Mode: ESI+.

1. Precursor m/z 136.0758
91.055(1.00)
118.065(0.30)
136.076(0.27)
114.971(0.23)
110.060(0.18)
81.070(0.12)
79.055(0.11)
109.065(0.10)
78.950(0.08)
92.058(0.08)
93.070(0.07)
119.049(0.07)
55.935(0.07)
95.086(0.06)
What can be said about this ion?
Composition C8H10NO+; not identified further. Estimated probability 1.00. It comes off at 0.7 min.
Annotated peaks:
136.076 precursor
119.049 C8H7O+ loss of NH3
118.065 C8H8N+ loss of H2O
110.060 C6H8NO+ loss of C2H2
109.065 C7H9O+ loss of HCN
93.070 C7H9+ loss of HNCO
91.055 C7H7+ loss of CH3NO
81.070 C6H9+ loss of C2HNO
79.055 C6H7+ loss of C2H3NO

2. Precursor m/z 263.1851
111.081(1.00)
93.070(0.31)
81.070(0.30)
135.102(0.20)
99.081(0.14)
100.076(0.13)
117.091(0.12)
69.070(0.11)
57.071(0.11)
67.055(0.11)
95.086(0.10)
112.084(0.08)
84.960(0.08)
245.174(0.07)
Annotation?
C13H27O5+; most likely C13H26O5 as [M+H]+. No structure assigned. Estimated probability 0.99. It comes off at 2.2 min.
Annotated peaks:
245.174 C13H25O4+ loss of H2O
135.102 C6H15O3+
117.091 C6H13O2+
111.081 C7H11O+
99.081 C6H11O+
95.086 C7H11+
93.070 C7H9+
81.070 C6H9+
69.070 C5H9+
67.055 C5H7+
57.071 C4H9+

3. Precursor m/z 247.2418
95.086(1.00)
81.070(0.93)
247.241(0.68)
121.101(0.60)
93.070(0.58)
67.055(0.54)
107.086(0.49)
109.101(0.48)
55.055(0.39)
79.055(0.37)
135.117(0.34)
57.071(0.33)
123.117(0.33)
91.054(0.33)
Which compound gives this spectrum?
The ion is best explained as C18H31+. It comes off at 0.1 min.
Annotated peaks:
247.241 precursor
135.117 C10H15+
123.117 C9H15+
121.101 C9H13+
109.101 C8H13+
107.086 C8H11+
95.086 C7H11+
93.070 C7H9+
91.054 C7H7+
81.070 C6H9+
79.055 C6H7+
67.055 C5H7+
57.071 C4H9+
55.055 C4H7+

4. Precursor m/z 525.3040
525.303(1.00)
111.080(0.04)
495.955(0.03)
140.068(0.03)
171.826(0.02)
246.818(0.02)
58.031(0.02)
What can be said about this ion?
Unassigned. It comes off at 2.5 min.

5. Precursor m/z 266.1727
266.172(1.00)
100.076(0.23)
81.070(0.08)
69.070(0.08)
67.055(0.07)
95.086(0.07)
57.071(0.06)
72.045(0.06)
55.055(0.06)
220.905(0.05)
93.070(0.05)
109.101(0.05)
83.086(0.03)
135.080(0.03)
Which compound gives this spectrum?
Composition C13H25NNaO3+; not identified further. This ion alone may not settle the call. Estimated probability 0.98. It comes off at 2.6 min.
Annotated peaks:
266.172 precursor
135.080 C9H11O+
109.101 C8H13+
100.076 C5H10NO+
95.086 C7H11+
93.070 C7H9+
83.086 C6H11+
81.070 C6H9+
72.045 C3H6NO+
69.070 C5H9+
67.055 C5H7+
57.071 C4H9+
55.055 C4H7+

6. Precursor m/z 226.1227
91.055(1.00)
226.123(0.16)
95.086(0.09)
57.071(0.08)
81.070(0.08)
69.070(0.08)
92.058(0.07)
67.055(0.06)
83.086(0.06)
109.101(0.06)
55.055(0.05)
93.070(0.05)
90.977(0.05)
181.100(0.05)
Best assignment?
Composition C15H16NO+; not identified further. Estimated probability 1.00. It comes off at 2.8 min.
Annotated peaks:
226.123 precursor
95.086 C7H11+
93.070 C7H9+
91.055 C7H7+
83.086 C6H11+
81.070 C6H9+
69.070 C5H9+
67.055 C5H7+
57.071 C4H9+
55.055 C4H7+

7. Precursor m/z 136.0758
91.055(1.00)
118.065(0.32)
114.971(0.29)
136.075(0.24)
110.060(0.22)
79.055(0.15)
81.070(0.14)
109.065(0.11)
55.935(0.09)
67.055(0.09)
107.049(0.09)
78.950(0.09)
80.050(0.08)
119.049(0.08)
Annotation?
Composition C8H10NO+; not identified further. Estimated probability 0.99. It comes off at 0.4 min.
Annotated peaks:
136.075 precursor
119.049 C8H7O+ loss of NH3
118.065 C8H8N+ loss of H2O
110.060 C6H8NO+ loss of C2H2
109.065 C7H9O+ loss of HCN
107.049 C7H7O+ loss of CH3N
91.055 C7H7+ loss of CH3NO
81.070 C6H9+ loss of C2HNO
80.050 C5H6N+ loss of C3H4O
79.055 C6H7+ loss of C2H3NO
67.055 C5H7+ loss of C3H3NO

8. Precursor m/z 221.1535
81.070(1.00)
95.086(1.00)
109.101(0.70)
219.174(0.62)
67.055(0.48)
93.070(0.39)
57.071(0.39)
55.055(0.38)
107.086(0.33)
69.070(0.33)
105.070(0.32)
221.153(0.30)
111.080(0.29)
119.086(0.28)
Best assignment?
Composition C14H21O2+; not identified further. Estimated probability 1.00. It comes off at 0.1 min.
Annotated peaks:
221.153 precursor
119.086 C9H11+
111.080 C7H11O+
109.101 C8H13+
107.086 C8H11+
105.070 C8H9+
95.086 C7H11+
93.070 C7H9+
81.070 C6H9+
69.070 C5H9+
67.055 C5H7+
57.071 C4H9+
55.055 C4H7+

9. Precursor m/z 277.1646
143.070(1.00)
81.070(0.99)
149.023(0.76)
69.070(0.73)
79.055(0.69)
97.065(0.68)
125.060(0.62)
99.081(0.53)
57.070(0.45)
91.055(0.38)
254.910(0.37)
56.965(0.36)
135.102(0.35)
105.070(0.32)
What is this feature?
C13H25O6+; most likely C13H24O6 as [M+H]+. No structure assigned. Estimated probability 0.94. It comes off at 2.3 min.
Annotated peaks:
143.070 C7H11O3+
135.102 C6H15O3+
125.060 C7H9O2+
105.070 C8H9+
99.081 C6H11O+
97.065 C6H9O+
91.055 C7H7+
81.070 C6H9+
79.055 C6H7+
69.070 C5H9+
57.070 C4H9+

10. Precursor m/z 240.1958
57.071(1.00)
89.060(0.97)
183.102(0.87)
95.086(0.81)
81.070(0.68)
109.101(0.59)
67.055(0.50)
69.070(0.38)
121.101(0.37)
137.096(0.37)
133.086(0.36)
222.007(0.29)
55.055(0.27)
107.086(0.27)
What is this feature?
C14H26NO2+; most likely C14H22O2 as [M+NH4]+. No structure assigned. Estimated probability 1.00. It comes off at 2.7 min.
Annotated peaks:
137.096 C9H13O+
121.101 C9H13+
109.101 C8H13+
107.086 C8H11+
95.086 C7H11+
81.070 C6H9+
69.070 C5H9+
67.055 C5H7+
57.071 C4H9+
55.055 C4H7+
Ranked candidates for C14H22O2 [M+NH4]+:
2,5-Di-tert-butylhydroquinone, CC(C)(C)c1cc(O)c(C(C)(C)C)cc1O (0.16)
2,6-Di-tert-butylhydroquinone, CC(C)(C)c1cc(O)cc(C(C)(C)C)c1O (0.06)
not listed (0.78)

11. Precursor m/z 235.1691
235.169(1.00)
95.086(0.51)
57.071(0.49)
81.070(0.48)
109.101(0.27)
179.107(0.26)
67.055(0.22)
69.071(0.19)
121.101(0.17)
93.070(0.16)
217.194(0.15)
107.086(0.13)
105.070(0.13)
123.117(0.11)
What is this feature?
C15H23O2+; most likely C15H22O2 as [M+H]+. No structure assigned. Estimated probability 0.86. It comes off at 0.1 min.
Annotated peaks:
235.169 precursor
179.107 C11H15O2+ loss of C4H8
123.117 C9H15+
121.101 C9H13+
109.101 C8H13+
107.086 C8H11+
105.070 C8H9+
95.086 C7H11+
93.070 C7H9+
81.070 C6H9+
69.071 C5H9+
67.055 C5H7+
57.071 C4H9+

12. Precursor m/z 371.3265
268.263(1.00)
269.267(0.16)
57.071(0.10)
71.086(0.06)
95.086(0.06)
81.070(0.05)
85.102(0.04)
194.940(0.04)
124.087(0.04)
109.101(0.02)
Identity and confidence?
[M]+ of Myristamidopropyl betaine (C21H43N2O3); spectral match. CCCCCCCCCCCCCC(=O)NCCC[N+](C)(C)CC(=O)O Chain isomers are possible. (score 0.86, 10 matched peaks). It comes off at 2.8 min.
Annotated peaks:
268.263 C17H34NO+
109.101 C8H13+
95.086 C7H11+
85.102 C6H13+
81.070 C6H9+
71.086 C5H11+
57.071 C4H9+

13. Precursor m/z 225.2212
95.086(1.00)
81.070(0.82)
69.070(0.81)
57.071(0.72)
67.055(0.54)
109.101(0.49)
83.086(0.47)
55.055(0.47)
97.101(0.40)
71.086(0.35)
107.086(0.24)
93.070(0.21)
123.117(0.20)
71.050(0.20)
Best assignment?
Precursor ion composition C15H29O+; no structure assigned. It comes off at 0.1 min.
Annotated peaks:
123.117 C9H15+
109.101 C8H13+
107.086 C8H11+
97.101 C7H13+
95.086 C7H11+
93.070 C7H9+
83.086 C6H11+
81.070 C6H9+
71.086 C5H11+
71.050 C4H7O+
69.070 C5H9+
67.055 C5H7+
57.071 C4H9+
55.055 C4H7+

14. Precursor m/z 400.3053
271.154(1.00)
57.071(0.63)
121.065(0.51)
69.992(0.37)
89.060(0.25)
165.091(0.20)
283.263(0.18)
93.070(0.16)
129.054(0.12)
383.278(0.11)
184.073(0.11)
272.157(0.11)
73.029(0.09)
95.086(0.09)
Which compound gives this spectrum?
Composition C22H42NO5+; not identified further. Estimated probability 1.00. It comes off at 3.0 min.
Annotated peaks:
383.278 C22H39O5+ loss of NH3
283.263 C18H35O2+
271.154 C14H23O5+
184.073 C9H12O4+•
165.091 C10H13O2+
129.054 C6H9O3+
121.065 C8H9O+
95.086 C7H11+
93.070 C7H9+
73.029 C3H5O2+
57.071 C4H9+

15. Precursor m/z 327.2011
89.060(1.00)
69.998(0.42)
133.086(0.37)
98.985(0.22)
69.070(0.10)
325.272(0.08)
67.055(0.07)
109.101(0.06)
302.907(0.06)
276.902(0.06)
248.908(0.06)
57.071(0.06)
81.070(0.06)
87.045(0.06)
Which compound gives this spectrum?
[M+H]+ of C14H30O8: heptaethylene glycol, OCCOCCOCCOCCOCCOCCOCCO. Estimated probability 0.95. It comes off at 2.2 min.
Annotated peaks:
133.086 C6H13O3+ from *CCOCCOCCO
109.101 C8H13+
89.060 C4H9O2+ from *CCOCCO
87.045 C4H7O2+
81.070 C6H9+
69.070 C5H9+
67.055 C5H7+
57.071 C4H9+
Ranked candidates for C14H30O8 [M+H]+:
heptaethylene glycol, OCCOCCOCCOCCOCCOCCOCCO (0.95)
not listed (0.05)

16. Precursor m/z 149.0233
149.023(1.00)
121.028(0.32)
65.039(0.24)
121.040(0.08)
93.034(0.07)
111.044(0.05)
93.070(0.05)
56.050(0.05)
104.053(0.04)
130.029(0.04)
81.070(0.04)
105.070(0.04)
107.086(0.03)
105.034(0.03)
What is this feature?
Composition C8H5O3+; not identified further. Possibly formed in the source. Estimated probability 1.00. It comes off at 0.0 min.
Annotated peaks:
149.023 precursor
121.028 C7H5O2+ loss of CO
105.034 C7H5O+ loss of CO2
93.034 C6H5O+ loss of C2O2
65.039 C5H5+ loss of C3O3

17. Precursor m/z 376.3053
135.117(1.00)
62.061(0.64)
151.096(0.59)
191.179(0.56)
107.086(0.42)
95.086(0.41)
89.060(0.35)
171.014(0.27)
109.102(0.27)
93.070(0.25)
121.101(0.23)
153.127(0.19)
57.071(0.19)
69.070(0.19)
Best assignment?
Composition C20H42NO5+; not identified further. Estimated probability 0.93. It comes off at 2.9 min.
Annotated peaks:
191.179 C14H23+
153.127 C10H17O+
151.096 C6H15O4+
135.117 C10H15+
121.101 C9H13+
109.102 C8H13+
107.086 C8H11+
95.086 C7H11+
93.070 C7H9+
69.070 C5H9+
57.071 C4H9+

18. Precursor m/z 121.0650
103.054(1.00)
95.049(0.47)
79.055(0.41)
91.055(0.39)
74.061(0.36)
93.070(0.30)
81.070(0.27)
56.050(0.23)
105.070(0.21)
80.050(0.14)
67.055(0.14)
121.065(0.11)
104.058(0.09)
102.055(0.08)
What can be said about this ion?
Composition C8H9O+; not identified further. Estimated probability 1.00. It comes off at 0.2 min.
Annotated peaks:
121.065 precursor
103.054 C8H7+ loss of H2O
95.049 C6H7O+ loss of C2H2
93.070 C7H9+ loss of CO
91.055 C7H7+ loss of CH2O
79.055 C6H7+ loss of C2H2O
67.055 C5H7+ loss of C3H2O

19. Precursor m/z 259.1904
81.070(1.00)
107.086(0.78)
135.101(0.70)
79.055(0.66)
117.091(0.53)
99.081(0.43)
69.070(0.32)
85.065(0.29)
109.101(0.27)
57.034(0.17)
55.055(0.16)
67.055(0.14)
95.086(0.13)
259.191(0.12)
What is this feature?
C14H27O4+; most likely C14H26O4 as [M+H]+. No structure assigned. Estimated probability 0.91. It comes off at 2.5 min.
Annotated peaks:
259.191 precursor
135.101 C6H15O3+
117.091 C6H13O2+
109.101 C8H13+
107.086 C8H11+
99.081 C6H11O+
95.086 C7H11+
85.065 C5H9O+
81.070 C6H9+
79.055 C6H7+
69.070 C5H9+
67.055 C5H7+
57.034 C3H5O+
55.055 C4H7+

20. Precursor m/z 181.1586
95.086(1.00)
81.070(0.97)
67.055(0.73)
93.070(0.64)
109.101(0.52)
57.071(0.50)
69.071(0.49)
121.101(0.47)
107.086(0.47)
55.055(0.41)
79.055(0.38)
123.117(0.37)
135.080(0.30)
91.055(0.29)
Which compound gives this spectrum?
Composition C12H21O+; not identified further. Estimated probability 1.00. It comes off at 0.1 min.
Annotated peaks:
123.117 C9H15+ loss of C3H6O
121.101 C9H13+ loss of C3H8O
109.101 C8H13+ loss of C4H8O
107.086 C8H11+ loss of C4H10O
95.086 C7H11+ loss of C5H10O
93.070 C7H9+ loss of C5H12O
91.055 C7H7+ loss of C5H14O
81.070 C6H9+
79.055 C6H7+
69.071 C5H9+
67.055 C5H7+
57.071 C4H9+
55.055 C4H7+

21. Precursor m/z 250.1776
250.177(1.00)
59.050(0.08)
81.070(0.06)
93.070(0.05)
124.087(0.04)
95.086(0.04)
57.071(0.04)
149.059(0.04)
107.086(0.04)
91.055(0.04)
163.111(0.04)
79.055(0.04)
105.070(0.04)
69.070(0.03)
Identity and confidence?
Composition C13H25NNaO2+; not identified further. This ion alone may not settle the call. Estimated probability 0.97. It comes off at 2.7 min.
Annotated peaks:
250.177 precursor
163.111 C11H15O+ loss of C2H10NNaO
107.086 C8H11+
105.070 C8H9+
95.086 C7H11+
93.070 C7H9+
91.055 C7H7+
81.070 C6H9+
79.055 C6H7+
69.070 C5H9+
59.050 C3H7O+
57.071 C4H9+

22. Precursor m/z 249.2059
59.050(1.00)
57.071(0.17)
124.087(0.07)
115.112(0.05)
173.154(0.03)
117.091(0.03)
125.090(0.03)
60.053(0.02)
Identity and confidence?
Composition C13H29O4+; not identified further. Estimated probability 1.00. It comes off at 2.7 min.
Annotated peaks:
115.112 C7H15O+
59.050 C3H7O+
57.071 C4H9+

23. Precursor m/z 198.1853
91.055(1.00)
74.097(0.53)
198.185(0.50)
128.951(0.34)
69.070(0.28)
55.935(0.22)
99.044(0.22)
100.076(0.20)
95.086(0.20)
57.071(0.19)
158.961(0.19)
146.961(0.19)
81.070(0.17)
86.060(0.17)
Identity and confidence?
Composition C12H24NO+; not identified further. Estimated probability 0.98. It comes off at 2.9 min.
Annotated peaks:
198.185 precursor
95.086 C7H11+
91.055 C7H7+
81.070 C6H9+
69.070 C5H9+
57.071 C4H9+

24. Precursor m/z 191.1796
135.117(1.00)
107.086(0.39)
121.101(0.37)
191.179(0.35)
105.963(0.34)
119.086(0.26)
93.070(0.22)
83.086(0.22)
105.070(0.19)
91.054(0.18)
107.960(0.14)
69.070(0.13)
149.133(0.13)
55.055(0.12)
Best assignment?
Composition C14H23+; not identified further. Possibly formed in the source. Estimated probability 1.00. It comes off at 2.9 min.
Annotated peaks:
191.179 precursor
149.133 C11H17+ loss of C3H6
135.117 C10H15+ loss of C4H8
121.101 C9H13+ loss of C5H10
119.086 C9H11+ loss of C5H12
107.086 C8H11+ loss of C6H12
105.070 C8H9+ loss of C6H14
93.070 C7H9+ loss of C7H14
91.054 C7H7+
83.086 C6H11+
69.070 C5H9+
55.055 C4H7+

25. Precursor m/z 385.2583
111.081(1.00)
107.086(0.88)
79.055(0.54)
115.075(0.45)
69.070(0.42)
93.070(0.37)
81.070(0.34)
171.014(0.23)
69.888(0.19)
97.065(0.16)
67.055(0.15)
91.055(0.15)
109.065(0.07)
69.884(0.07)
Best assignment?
Composition C21H37O6+; not identified further. Estimated probability 0.98. It comes off at 2.7 min.
Annotated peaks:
115.075 C6H11O2+
111.081 C7H11O+
109.065 C7H9O+
107.086 C8H11+
97.065 C6H9O+
93.070 C7H9+
91.055 C7H7+
81.070 C6H9+
79.055 C6H7+
69.070 C5H9+
67.055 C5H7+

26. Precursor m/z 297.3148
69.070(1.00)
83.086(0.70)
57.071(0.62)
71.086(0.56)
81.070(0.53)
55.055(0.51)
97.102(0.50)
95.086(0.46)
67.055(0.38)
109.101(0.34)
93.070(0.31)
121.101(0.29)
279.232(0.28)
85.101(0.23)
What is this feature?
Composition C20H41O+; not identified further. Estimated probability 1.00. It comes off at 0.1 min.
Annotated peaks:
109.101 C8H13+
97.102 C7H13+
95.086 C7H11+
85.101 C6H13+
83.086 C6H11+
81.070 C6H9+
71.086 C5H11+
69.070 C5H9+
67.055 C5H7+
57.071 C4H9+
55.055 C4H7+
Ranked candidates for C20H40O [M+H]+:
phytol, CC(=CCO)CCCC(C)CCCC(C)CCCC(C)C (0.30)
not listed (0.70)

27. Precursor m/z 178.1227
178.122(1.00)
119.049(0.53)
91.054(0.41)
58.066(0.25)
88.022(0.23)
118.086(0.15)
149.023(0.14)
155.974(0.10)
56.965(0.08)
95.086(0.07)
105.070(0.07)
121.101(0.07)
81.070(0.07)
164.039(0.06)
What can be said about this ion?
C11H16NO+; most likely C11H15NO as [M+H]+. No structure assigned. Estimated probability 0.96. It comes off at 3.0 min.
Annotated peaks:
178.122 precursor
121.101 C9H13+ loss of C2H3NO
119.049 C8H7O+ loss of C3H9N
105.070 C8H9+ loss of C3H7NO
95.086 C7H11+ loss of C4H5NO
91.054 C7H7+ loss of C4H9NO
81.070 C6H9+ loss of C5H7NO
58.066 C3H8N+

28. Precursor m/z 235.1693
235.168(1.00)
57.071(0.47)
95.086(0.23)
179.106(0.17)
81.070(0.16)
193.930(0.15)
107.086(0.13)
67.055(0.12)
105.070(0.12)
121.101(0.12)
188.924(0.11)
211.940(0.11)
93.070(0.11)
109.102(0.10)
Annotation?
Composition C15H23O2+; not identified further. Estimated probability 1.00. It comes off at 2.7 min.
Annotated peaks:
235.168 precursor
179.106 C11H15O2+ loss of C4H8
121.101 C9H13+
109.102 C8H13+
107.086 C8H11+
105.070 C8H9+
95.086 C7H11+
93.070 C7H9+
81.070 C6H9+
67.055 C5H7+
57.071 C4H9+

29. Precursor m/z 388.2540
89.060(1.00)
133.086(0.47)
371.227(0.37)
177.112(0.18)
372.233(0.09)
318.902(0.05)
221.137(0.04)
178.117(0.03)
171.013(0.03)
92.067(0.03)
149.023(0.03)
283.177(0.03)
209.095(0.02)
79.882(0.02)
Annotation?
[M+NH4]+ of C16H34O9: Octaethylene glycol, OCCOCCOCCOCCOCCOCCOCCOCCO. Estimated probability 0.90. It comes off at 2.2 min.
Annotated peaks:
371.227 C16H35O9+ loss of NH3
177.112 C8H17O4+ from *CCOCCOCCOCCO
133.086 C6H13O3+ from *CCOCCOCCO
89.060 C4H9O2+ from *CCOCCO
Ranked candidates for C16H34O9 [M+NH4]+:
Octaethylene glycol, OCCOCCOCCOCCOCCOCCOCCOCCO (0.90)
not listed (0.10)

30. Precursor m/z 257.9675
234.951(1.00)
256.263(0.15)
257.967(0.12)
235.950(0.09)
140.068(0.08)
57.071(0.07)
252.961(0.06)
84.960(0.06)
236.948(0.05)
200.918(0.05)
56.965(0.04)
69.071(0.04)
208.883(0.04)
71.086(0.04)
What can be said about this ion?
Unknown. It comes off at 0.3 min.

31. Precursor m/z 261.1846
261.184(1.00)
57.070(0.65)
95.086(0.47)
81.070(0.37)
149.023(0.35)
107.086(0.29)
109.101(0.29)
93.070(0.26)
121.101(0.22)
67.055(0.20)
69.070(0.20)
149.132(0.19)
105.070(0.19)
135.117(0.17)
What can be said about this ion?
Composition C17H25O2+; not identified further. Estimated probability 0.99. It comes off at 0.1 min.
Annotated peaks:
261.184 precursor
149.132 C11H17+
135.117 C10H15+
121.101 C9H13+
109.101 C8H13+
107.086 C8H11+
105.070 C8H9+
95.086 C7H11+
93.070 C7H9+
81.070 C6H9+
69.070 C5H9+
67.055 C5H7+
57.070 C4H9+
Ranked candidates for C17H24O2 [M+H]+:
3-(3,5-ditert-butyl-4-hydroxyphenyl)prop-1-en-1-one, CC(C)(C)c1cc(CC=C=O)cc(C(C)(C)C)c1O (0.18)
not listed (0.82)

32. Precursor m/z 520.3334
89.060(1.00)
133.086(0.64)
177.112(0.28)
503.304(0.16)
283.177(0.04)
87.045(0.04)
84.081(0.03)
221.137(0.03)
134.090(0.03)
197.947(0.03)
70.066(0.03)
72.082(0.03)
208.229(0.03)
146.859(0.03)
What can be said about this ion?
[M+NH4]+, C22H46O12, OCCOCCOCCOCCOCCOCCOCCOCCOCCOCCOCCO, undecaethylene glycol [level 2]. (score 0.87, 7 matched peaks). It comes off at 2.3 min.
Annotated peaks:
503.304 C22H47O12+ loss of NH3
177.112 C8H17O4+ from *CCOCCOCCOCCO
133.086 C6H13O3+ from *CCOCCOCCO
89.060 C4H9O2+ from *CCOCCO
87.045 C4H7O2+

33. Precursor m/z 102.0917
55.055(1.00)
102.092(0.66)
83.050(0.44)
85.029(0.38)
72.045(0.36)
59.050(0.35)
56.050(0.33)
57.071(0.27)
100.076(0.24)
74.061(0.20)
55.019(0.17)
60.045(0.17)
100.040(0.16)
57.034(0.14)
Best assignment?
Composition C5H12NO+; not identified further. Estimated probability 1.00. It comes off at 0.1 min.
Annotated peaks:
102.092 precursor
74.061 C3H8NO+ loss of C2H4
72.045 C3H6NO+ loss of C2H6
60.045 C2H6NO+ loss of C3H6
59.050 C3H7O+ loss of C2H5N
57.071 C4H9+ loss of CH3NO
57.034 C3H5O+ loss of C2H7N
56.050 C3H6N+ loss of C2H6O
55.055 C4H7+ loss of CH5NO
55.019 C3H3O+ loss of C2H9N

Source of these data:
Acquired on: Q Exactive Plus
Method: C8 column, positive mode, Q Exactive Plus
Run type: pooled QC
Study: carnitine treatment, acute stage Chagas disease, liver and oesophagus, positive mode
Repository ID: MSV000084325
